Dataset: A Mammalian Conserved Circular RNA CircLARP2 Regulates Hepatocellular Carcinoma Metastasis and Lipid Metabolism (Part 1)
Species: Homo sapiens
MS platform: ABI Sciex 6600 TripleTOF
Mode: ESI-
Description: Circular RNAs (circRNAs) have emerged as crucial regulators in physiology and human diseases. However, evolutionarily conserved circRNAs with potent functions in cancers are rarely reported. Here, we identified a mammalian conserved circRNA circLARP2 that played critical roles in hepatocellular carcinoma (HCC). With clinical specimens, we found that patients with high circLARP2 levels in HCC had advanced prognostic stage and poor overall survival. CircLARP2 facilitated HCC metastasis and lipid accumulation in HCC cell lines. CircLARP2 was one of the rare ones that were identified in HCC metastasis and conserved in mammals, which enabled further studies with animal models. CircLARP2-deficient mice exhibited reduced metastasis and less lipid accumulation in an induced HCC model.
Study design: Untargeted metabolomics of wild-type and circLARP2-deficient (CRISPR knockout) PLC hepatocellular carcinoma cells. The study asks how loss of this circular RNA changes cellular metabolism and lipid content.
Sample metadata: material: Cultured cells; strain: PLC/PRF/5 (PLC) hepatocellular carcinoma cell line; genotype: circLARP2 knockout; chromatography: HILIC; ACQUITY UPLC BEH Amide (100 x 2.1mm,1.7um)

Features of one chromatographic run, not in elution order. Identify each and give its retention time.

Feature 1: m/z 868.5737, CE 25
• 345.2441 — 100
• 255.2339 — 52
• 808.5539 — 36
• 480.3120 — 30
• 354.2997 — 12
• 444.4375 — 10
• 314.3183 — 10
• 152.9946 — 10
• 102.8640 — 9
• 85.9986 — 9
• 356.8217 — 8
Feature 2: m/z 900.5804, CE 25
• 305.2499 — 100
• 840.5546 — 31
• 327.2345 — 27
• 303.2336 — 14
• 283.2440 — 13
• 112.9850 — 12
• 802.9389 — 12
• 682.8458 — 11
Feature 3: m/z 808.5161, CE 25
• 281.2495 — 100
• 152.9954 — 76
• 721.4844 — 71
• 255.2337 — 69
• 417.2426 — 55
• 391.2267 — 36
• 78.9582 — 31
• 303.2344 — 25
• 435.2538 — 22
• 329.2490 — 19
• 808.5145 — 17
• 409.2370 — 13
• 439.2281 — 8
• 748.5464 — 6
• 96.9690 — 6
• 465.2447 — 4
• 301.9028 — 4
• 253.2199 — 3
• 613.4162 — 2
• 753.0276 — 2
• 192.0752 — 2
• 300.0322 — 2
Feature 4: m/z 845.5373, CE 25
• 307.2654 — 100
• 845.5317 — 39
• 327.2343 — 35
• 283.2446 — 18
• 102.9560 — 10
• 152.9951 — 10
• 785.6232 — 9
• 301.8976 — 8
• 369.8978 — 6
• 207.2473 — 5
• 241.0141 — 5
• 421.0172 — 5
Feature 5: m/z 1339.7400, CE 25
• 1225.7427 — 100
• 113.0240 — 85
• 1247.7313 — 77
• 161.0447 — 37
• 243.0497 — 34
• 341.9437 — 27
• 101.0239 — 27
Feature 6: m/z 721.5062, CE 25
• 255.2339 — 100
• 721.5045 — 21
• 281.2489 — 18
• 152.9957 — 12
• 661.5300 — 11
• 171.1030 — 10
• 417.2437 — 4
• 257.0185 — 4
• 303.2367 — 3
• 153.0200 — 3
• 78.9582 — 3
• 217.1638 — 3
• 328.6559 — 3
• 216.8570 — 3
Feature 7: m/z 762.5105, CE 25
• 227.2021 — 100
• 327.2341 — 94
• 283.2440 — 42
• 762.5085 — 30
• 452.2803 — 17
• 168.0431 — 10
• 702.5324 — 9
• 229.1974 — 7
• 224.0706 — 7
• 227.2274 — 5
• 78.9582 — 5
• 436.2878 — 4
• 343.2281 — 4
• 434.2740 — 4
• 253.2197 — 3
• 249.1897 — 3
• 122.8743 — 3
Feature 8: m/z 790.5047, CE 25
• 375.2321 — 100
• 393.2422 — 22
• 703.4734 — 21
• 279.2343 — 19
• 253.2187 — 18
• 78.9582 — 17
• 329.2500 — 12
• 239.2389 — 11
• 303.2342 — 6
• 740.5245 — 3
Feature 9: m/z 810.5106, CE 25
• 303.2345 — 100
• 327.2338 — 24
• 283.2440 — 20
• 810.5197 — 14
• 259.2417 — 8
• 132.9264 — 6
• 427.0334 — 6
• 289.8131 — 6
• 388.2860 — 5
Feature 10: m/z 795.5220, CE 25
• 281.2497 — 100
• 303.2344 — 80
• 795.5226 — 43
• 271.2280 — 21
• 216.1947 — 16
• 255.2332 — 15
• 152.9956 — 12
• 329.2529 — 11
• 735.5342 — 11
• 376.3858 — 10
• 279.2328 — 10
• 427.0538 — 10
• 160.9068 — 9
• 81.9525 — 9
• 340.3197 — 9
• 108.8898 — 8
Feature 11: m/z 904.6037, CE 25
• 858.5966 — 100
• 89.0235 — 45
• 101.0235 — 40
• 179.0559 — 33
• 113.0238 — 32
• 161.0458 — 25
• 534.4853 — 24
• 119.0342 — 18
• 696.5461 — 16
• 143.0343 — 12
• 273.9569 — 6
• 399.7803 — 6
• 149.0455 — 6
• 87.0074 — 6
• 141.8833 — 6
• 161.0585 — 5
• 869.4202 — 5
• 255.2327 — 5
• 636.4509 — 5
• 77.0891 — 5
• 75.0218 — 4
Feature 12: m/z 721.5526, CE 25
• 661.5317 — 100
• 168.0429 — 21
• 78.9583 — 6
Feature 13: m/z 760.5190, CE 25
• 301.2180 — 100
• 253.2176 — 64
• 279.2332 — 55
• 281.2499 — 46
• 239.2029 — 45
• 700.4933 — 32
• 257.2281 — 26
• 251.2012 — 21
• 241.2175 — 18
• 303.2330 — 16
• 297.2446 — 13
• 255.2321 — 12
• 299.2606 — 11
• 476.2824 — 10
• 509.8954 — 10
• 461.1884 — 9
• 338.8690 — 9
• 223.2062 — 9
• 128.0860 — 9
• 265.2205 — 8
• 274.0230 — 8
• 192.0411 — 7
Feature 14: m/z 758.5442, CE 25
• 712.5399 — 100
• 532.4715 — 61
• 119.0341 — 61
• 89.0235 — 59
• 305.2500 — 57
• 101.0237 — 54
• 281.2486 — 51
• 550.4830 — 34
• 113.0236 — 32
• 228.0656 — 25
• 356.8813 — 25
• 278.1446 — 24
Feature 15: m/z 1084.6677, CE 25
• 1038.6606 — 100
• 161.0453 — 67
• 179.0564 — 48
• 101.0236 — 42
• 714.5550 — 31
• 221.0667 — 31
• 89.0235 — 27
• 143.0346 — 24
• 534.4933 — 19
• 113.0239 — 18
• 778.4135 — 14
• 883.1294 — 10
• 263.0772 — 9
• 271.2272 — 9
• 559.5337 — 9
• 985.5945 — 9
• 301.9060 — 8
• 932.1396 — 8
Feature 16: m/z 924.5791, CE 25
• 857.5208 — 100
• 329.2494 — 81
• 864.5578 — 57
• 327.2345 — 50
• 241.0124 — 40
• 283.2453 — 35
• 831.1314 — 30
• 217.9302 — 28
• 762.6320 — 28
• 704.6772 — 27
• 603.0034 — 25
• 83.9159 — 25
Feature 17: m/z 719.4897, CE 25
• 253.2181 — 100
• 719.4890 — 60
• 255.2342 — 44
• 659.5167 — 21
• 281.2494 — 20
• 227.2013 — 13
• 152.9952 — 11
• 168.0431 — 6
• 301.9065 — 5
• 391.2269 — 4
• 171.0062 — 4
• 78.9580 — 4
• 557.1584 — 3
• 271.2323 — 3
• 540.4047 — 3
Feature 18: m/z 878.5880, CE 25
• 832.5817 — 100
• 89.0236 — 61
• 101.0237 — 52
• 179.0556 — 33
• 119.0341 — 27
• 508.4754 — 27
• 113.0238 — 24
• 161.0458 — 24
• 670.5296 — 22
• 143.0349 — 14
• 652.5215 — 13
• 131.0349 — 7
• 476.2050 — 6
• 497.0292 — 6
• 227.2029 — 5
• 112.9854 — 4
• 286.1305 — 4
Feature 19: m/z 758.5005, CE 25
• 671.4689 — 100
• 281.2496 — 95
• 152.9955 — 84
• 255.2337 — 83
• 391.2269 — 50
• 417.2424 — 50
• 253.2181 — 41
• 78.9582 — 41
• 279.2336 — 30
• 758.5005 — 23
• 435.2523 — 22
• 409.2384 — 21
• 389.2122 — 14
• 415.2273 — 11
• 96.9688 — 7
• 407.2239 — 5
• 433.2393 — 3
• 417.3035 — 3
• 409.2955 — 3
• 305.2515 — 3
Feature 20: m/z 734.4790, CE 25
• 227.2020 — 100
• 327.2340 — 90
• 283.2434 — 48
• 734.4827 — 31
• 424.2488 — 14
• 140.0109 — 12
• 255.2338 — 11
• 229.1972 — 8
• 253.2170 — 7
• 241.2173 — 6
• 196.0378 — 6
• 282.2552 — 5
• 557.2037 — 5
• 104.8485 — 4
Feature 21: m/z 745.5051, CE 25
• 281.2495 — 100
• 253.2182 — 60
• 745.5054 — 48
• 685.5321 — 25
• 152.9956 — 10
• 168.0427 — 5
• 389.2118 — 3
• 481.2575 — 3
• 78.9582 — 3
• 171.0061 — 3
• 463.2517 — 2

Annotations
1 (868.5737): Ion formula C47H83NO11P-; adduct and structure open. (p = 0.92). Elutes at 7.97 min.
Peak formulas, by exact mass: 255.2339 C16H31O2-; 345.2441 C22H33O3-; 480.3120 C23H47NO7P-; 808.5539 C45H79NO9P-
2 (900.5804): [M+HCOO]- of PC 20:3_22:6, C50H82NO8P (rule-based lipid annotation). Elutes at 8.55 min.
Peak formulas, by exact mass: 283.2440 C21H31-; 303.2336 C20H31O2-; 305.2499 C20H33O2-; 327.2345 C22H31O2-
3 (808.5161): PS 38:5, C44H76NO10P, [M-H]-; phosphatidylserine by its class-specific fragments. Elutes at 8.47 min.
Peak formulas, by exact mass: 96.9690 H2O4P-; 152.9954 C3H6O5P-; 255.2337 C16H31O2-; 281.2495 C18H33O2-; 303.2344 C20H31O2-; 329.2490 C22H33O2-; 391.2267 C19H36O6P-; 409.2370 C19H38O7P-; 417.2426 C21H38O6P-; 435.2538 C21H40O7P-; 721.4844 C41H70O8P-; 808.5145 precursor
4 (845.5373): Head-group and chain ions give phosphatidylglycerol (or its isomer BMP): PG 20:2_22:6, C48H79O10P, [M-H]-. Elutes at 7.93 min.
Peak formulas, by exact mass: 283.2446 C21H31-; 307.2654 C20H35O2-; 327.2343 C22H31O2-; 845.5317 precursor
5 (1339.7400): Ion formula C62H110F3N2O25-; adduct and structure open. Likely class: Sphingolipids. Another ion of the same compound would help confirm this. Elutes at 8.62 min.
Peak formulas, by exact mass: 101.0239 C4H5O3-; 113.0240 C5H5O3-; 243.0497 C8H10F3O5-
6 (721.5062): Level 3: PG 16:0_16:0 | C38H75O10P | [M-H]-. Elutes at 8.64 min.
Peak formulas, by exact mass: 152.9957 C3H6O5P-; 171.1030 C9H15O3-; 255.2339 C16H31O2-; 281.2489 C18H33O2-; 721.5045 precursor
7 (762.5105): C43H73NO8P-; most likely C43H74NO8P as [M-H]-. No structure assigned. (p = 1.00). Elutes at 7.84 min.
Candidates for C43H74NO8P [M-H]-, with the chance of each: 17% CCC=CCC=CCC=CCC=CCC=CCC=CCCC(=O)OC(COC(=O)CCCCCCCCCCCCC)COP(=O)(O)OCCN(C)C; 15% CCC=CCC=CCC=CCC=CCC=CCC=CCCC(=O)OCC(COP(=O)(O)OCCN(C)C)OC(=O)CCCCCCCCCCCCC; 68% something else
Peak formulas, by exact mass: 168.0431 C4H11NO4P-; 224.0706 C7H15NO5P-; 227.2021 C14H27O2-; 229.1974 C17H25-; 283.2440 C21H31-; 327.2341 C22H31O2-; 343.2281 C22H31O3-; 436.2878 C28H38NO3-; 452.2803 C21H43NO7P-; 762.5085 precursor
8 (790.5047): [M-H]- of PS O-38:7, C44H74NO9P. Elutes at 8.54 min.
Peak formulas, by exact mass: 239.2389 C16H31O-; 253.2187 C16H29O2-; 279.2343 C18H31O2-; 303.2342 C20H31O2-; 329.2500 C22H33O2-; 375.2321 C19H36O5P-; 393.2422 C19H38O6P-; 703.4734 C41H68O7P-
9 (810.5106): C47H73NO8P-; most likely C47H74NO8P as [M-H]-. No structure assigned. Likely class: Glycerophospholipids. Elutes at 8.32 min.
Peak formulas, by exact mass: 283.2440 C21H31-; 303.2345 C20H31O2-; 327.2338 C22H31O2-; 388.2860 C24H38NO3-; 810.5197 precursor
10 (795.5220): [M-H]- of PG 18:1_20:4, C44H77O10P (rule-based lipid annotation). Elutes at 7.91 min.
Peak formulas, by exact mass: 152.9956 C3H6O5P-; 255.2332 C16H31O2-; 271.2280 C16H31O3-; 281.2497 C18H33O2-; 303.2344 C20H31O2-; 795.5226 precursor
11 (904.6037): Ion formula C47H86NO15-; adduct and structure open. Likely class: Sphingolipids. Elutes at 8.11 min.
Peak formulas, by exact mass: 113.0238 C5H5O3-; 149.0455 C5H9O5-; 161.0458 C6H9O5-; 179.0559 C6H11O6-; 636.4509 C36H62NO8-; 696.5461 C40H74NO8-; 858.5966 C46H84NO13-
12 (721.5526): [M+HCOO]- of SM 32:0;O2, C37H77N2O6P. Elutes at 8.30 min.
Peak formulas, by exact mass: 168.0429 C4H11NO4P-; 661.5317 C36H74N2O6P-
13 (760.5190): phosphatidylcholine; PC 31:2; C39H74NO8P; [M+HCOO]-. Elutes at 8.10 min.
Peak formulas, by exact mass: 239.2029 C15H27O2-; 241.2175 C15H29O2-; 253.2176 C16H29O2-; 257.2281 C19H29-; 279.2332 C18H31O2-; 281.2499 C18H33O2-; 297.2446 C18H33O3-; 299.2606 C18H35O3-; 301.2180 C20H29O2-; 303.2330 C20H31O2-; 700.4933 C38H71NO8P-
14 (758.5442): Ion formula C41H76NO11-; adduct and structure open. (p = 0.97). Elutes at 8.20 min.
Peak formulas, by exact mass: 228.0656 C10H12O6-•; 281.2486 C18H33O2-; 305.2500 C20H33O2-; 712.5399 C40H74NO9-
15 (1084.6677): Ion formula C53H98NO21-; adduct and structure open. (p = 0.90). Elutes at 8.68 min.
Peak formulas, by exact mass: 113.0239 C5H5O3-; 143.0346 C6H7O4-; 161.0453 C6H9O5-; 179.0564 C6H11O6-; 221.0667 C8H13O7-; 263.0772 C10H15O8-; 714.5550 C40H76NO9-; 1038.6606 C52H96NO19-
16 (924.5791): PC 22:5_22:6, C52H82NO8P, [M+HCOO]-; phosphatidylcholine by its class-specific fragments. Double-bond positions are not determined. Elutes at 8.14 min.
Peak formulas, by exact mass: 241.0124 C6H10O8P-; 327.2345 C22H31O2-; 329.2494 C22H33O2-; 864.5578 C51H79NO8P-
17 (719.4897): PG 16:0_16:1, C38H73O10P, [M-H]-; phosphatidylglycerol (or its isomer BMP) by its class-specific fragments. Elutes at 8.46 min.
Peak formulas, by exact mass: 253.2181 C16H29O2-; 255.2342 C16H31O2-; 281.2494 C18H33O2-; 391.2269 C19H36O6P-; 719.4890 precursor
18 (878.5880): Ion formula C45H84NO15-; adduct and structure open. Likely class: Sphingolipids. (p = 0.97). Elutes at 7.92 min.
Peak formulas, by exact mass: 113.0238 C5H5O3-; 131.0349 C5H7O4-; 143.0349 C6H7O4-; 161.0458 C6H9O5-; 227.2029 C14H27O2-; 286.1305 C13H20NO6-; 508.4754 C32H62NO3-; 670.5296 C38H72NO8-; 832.5817 C44H82NO13-
19 (758.5005): phosphatidylserine; PS 34:2; C40H74NO10P; [M-H]-. Elutes at 8.58 min.
Peak formulas, by exact mass: 152.9955 C3H6O5P-; 253.2181 C16H29O2-; 255.2337 C16H31O2-; 279.2336 C18H31O2-; 281.2496 C18H33O2-; 389.2122 C19H34O6P-; 391.2269 C19H36O6P-; 407.2239 C26H31O4-; 409.2384 C19H38O7P-; 415.2273 C21H36O6P-; 417.2424 C21H38O6P-; 435.2523 C21H40O7P-; 671.4689 C37H68O8P-; 758.5005 precursor
20 (734.4790): [M-H]- of PE 14:0_22:6, C41H70NO8P (rule-based lipid annotation). Elutes at 8.16 min.
Peak formulas, by exact mass: 196.0378 C5H11NO5P-; 227.2020 C14H27O2-; 229.1972 C17H25-; 241.2173 C15H29O2-; 255.2338 C16H31O2-; 283.2434 C21H31-; 327.2340 C22H31O2-; 424.2488 C19H39NO7P-; 734.4827 precursor
21 (745.5051): Lipid: PG 16:1_18:1 (C40H75O10P, [M-H]-). Elutes at 8.54 min.
Peak formulas, by exact mass: 152.9956 C3H6O5P-; 253.2182 C16H29O2-; 281.2495 C18H33O2-; 745.5054 precursor
